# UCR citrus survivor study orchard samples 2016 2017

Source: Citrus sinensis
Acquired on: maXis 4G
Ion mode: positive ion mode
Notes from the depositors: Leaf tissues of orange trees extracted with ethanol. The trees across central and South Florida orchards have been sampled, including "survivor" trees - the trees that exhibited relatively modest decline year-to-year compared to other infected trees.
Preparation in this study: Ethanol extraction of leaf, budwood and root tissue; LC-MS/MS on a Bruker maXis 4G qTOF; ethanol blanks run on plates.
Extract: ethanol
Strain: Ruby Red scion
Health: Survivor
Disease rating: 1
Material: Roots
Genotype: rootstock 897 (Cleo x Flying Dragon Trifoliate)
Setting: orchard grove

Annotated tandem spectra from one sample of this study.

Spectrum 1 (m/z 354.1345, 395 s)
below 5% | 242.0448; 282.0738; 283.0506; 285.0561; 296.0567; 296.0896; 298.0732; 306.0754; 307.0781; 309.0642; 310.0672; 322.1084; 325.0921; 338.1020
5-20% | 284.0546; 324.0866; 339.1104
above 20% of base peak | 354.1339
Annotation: The ion is C20H20NO5+. Estimated probability 1.00.
Peaks:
  242.0448 C13H8NO4+
  282.0738 C16H12NO4+
  284.0546 C15H10NO5+
  296.0567 C16H10NO5+
  296.0896 C17H14NO4+
  298.0732 C16H12NO5+
  306.0754 C18H12NO4+
  322.1084 C19H16NO4+
  324.0866 C18H14NO5+
  338.1020 C19H16NO5+
  354.1339 precursor

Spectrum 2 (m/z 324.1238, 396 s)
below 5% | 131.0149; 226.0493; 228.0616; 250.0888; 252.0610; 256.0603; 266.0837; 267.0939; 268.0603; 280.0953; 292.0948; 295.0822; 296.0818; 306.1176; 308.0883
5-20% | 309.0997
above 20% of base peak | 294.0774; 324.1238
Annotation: The ion is C19H18NO4+. Estimated probability 1.00.
Peaks:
  268.0603 C15H10NO4+
  292.0948 C18H14NO3+
  294.0774 C17H12NO4+
  324.1238 precursor

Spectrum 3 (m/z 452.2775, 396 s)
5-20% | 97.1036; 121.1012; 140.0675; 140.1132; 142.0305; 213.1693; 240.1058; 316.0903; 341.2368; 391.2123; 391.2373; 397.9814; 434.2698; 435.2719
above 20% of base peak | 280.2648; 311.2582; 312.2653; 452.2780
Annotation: LPE 16:1, C21H42NO7P, [M+H]+; lysophosphatidylethanolamine by its class-specific fragments.
Peaks:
  121.1012 C9H13+
  280.2648 C18H34NO+
  311.2582 C19H35O3+
  434.2698 C21H41NO6P+
  452.2780 precursor

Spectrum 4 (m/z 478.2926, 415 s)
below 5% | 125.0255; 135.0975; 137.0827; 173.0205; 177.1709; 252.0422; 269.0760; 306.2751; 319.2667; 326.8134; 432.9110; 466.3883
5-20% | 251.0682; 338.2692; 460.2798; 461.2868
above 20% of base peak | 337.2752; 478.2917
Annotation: Lipid: LPE 18:2 (C23H44NO7P, [M+H]+).
Peaks:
  173.0205 C3H10O6P+
  269.0760 C9H18O7P+
  337.2752 C21H37O3+
  338.2692 C20H36NO3+
  460.2798 C23H43NO6P+
  478.2917 precursor

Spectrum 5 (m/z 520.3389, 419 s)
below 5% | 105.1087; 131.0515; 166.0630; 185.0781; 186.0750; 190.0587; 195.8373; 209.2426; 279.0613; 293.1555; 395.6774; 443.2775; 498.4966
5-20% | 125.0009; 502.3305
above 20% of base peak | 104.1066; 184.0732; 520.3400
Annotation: lysophosphatidylcholine; LPC 18:2; C26H50NO7P; [M+H]+. The chain is known only by its carbons and double bonds.
Peaks:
  104.1066 C5H14NO+
  125.0009 C2H6O4P+
  166.0630 C5H13NO3P+
  184.0732 C5H15NO4P+
  502.3305 C26H49NO6P+
  520.3400 precursor

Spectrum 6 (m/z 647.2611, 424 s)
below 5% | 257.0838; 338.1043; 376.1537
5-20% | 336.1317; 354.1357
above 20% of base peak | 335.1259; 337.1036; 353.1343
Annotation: The ion is C38H40NaO8+. Likely class: Coumarins and derivatives. Estimated probability 0.97.

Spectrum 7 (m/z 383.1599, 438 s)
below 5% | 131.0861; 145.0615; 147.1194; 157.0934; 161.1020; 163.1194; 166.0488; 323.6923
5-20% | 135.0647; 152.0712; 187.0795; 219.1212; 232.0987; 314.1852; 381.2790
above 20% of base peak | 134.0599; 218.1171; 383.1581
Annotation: Likely formula C21H22N2O5 ([M+H]+, ion C21H23N2O5+). Estimated probability 0.91.
Peaks:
  134.0599 C8H8NO+
  152.0712 C8H10NO2+
  166.0488 C8H8NO3+
  218.1171 C13H16NO2+
  383.1581 precursor

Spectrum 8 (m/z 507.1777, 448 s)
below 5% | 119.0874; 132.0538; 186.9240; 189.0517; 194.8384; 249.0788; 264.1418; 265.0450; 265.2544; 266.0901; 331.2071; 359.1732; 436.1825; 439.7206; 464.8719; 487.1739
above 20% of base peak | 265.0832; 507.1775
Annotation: The ion is C30H28NaO6+. Likely class: Coumarins and derivatives. This ion alone may not settle the call. Estimated probability 0.93.
Peaks:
  189.0517 C9H10NaO3+
  265.0450 C14H10NaO4+
  507.1775 precursor

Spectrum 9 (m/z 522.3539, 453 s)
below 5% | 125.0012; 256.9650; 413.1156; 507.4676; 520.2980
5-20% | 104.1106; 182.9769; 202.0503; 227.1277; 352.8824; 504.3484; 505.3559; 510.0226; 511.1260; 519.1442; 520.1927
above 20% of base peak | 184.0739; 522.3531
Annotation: The ion is C26H53NO7P+. Likely class: Glycerophospholipids. Estimated probability 0.97.
Peaks:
  227.1277 C12H19O4+
  504.3484 C26H51NO6P+
  522.3531 precursor

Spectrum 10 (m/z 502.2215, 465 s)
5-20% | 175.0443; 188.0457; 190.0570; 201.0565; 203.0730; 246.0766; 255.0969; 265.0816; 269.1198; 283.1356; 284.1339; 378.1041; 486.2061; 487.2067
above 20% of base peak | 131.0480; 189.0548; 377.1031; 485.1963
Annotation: Likely formula C30H28O6 ([M+NH4]+, ion C30H32NO6+). Likely class: Coumarins and derivatives. Estimated probability 0.94.
Peaks:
  131.0480 C9H7O+
  189.0548 C11H9O3+
  246.0766 C13H12NO4+
  377.1031 C22H17O6+
  485.1963 C30H29O6+

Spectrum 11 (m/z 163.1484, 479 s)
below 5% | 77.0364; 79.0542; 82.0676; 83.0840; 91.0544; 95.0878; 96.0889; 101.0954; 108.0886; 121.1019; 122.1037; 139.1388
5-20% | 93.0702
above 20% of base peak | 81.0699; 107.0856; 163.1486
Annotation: The ion is C12H19+. Estimated probability 1.00.
Peaks:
  79.0542 C6H7+
  81.0699 C6H9+
  93.0702 C7H9+
  107.0856 C8H11+
  121.1019 C9H13+
  163.1486 precursor

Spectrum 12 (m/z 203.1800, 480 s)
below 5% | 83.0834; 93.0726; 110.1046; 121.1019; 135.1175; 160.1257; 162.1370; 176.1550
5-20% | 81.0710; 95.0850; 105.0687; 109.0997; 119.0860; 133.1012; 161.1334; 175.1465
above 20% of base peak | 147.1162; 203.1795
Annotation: The ion is C15H23+. Estimated probability 1.00.
Peaks:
  81.0710 C6H9+
  95.0850 C7H11+
  105.0687 C8H9+
  109.0997 C8H13+
  119.0860 C9H11+
  121.1019 C9H13+
  133.1012 C10H13+
  135.1175 C10H15+
  147.1162 C11H15+
  161.1334 C12H17+
  175.1465 C13H19+
  203.1795 precursor

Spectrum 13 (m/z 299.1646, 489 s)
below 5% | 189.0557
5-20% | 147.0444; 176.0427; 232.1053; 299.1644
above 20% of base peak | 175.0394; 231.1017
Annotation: The ion is C19H23O3+. Likely class: Coumarins and derivatives. Estimated probability 1.00.
Peaks:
  147.0444 C9H7O2+
  175.0394 C10H7O3+
  231.1017 C14H15O3+
  299.1644 precursor

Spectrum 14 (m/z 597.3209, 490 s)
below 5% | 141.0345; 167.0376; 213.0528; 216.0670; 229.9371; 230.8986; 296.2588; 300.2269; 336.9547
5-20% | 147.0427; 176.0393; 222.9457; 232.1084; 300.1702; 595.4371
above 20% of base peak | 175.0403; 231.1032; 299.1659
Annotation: The ion is C38H45O6+. Estimated probability 0.96.
Peaks:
  147.0427 C9H7O2+
  175.0403 C10H7O3+
  213.0528 C13H9O3+
  231.1032 C14H15O3+
  299.1659 C19H23O3+

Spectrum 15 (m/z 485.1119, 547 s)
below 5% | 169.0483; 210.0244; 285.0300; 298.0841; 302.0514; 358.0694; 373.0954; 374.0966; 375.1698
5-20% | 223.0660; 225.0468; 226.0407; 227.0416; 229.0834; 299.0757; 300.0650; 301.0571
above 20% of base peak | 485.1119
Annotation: The ion is C23H21F3N2NaO3S+. This ion alone may not settle the call. Estimated probability 0.90.

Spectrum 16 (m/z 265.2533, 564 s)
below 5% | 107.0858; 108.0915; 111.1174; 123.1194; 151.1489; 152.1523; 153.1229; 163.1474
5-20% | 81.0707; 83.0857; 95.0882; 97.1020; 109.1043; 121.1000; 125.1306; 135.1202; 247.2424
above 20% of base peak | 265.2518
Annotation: The ion is C18H33O+. Estimated probability 1.00.
Peaks:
  81.0707 C6H9+
  83.0857 C6H11+
  97.1020 C7H13+
  107.0858 C8H11+
  111.1174 C8H15+
  121.1000 C9H13+
  151.1489 C11H19+
  163.1474 C12H19+
  247.2424 C18H31+
  265.2518 precursor

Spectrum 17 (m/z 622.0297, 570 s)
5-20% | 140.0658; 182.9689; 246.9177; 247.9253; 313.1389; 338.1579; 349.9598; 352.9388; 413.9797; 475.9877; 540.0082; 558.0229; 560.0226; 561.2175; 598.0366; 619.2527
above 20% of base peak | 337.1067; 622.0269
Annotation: Unknown.

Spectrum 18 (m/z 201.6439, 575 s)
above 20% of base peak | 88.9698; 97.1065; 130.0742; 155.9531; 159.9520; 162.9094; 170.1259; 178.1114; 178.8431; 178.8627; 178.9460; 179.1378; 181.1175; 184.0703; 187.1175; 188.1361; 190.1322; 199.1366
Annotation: Not annotated.

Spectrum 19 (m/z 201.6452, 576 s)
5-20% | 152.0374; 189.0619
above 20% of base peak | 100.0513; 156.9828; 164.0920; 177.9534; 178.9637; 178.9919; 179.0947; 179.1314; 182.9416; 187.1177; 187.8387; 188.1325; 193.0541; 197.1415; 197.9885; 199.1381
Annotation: Unassigned.

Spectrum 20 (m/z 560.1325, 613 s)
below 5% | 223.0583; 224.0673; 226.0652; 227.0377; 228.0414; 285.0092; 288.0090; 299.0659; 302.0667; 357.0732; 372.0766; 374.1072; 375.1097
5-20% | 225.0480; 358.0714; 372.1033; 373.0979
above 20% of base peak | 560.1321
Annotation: Not annotated.

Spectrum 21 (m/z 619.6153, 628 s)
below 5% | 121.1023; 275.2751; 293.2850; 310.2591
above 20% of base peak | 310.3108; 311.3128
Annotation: The ion is C40H79N2O2+. Estimated probability 0.95.
Peaks:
  293.2850 C20H37O+
  310.3108 C20H40NO+

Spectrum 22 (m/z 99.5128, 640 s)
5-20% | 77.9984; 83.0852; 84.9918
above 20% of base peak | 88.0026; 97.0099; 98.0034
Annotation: Unassigned.

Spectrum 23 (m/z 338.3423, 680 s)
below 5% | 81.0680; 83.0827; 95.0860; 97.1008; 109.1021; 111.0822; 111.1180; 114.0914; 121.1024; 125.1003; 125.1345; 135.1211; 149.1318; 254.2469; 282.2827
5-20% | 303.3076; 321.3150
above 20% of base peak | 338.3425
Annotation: Lipid FA 22:1 amide (C22H43NO, [M+H]+); chains and positions are not fixed. Estimated probability 0.93.
Peaks:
  95.0860 C7H11+
  97.1008 C7H13+
  109.1021 C8H13+
  111.1180 C8H15+
  114.0914 C6H12NO+
  121.1024 C9H13+
  149.1318 C11H17+
  254.2469 C16H32NO+
  321.3150 C22H41O+
  338.3425 precursor
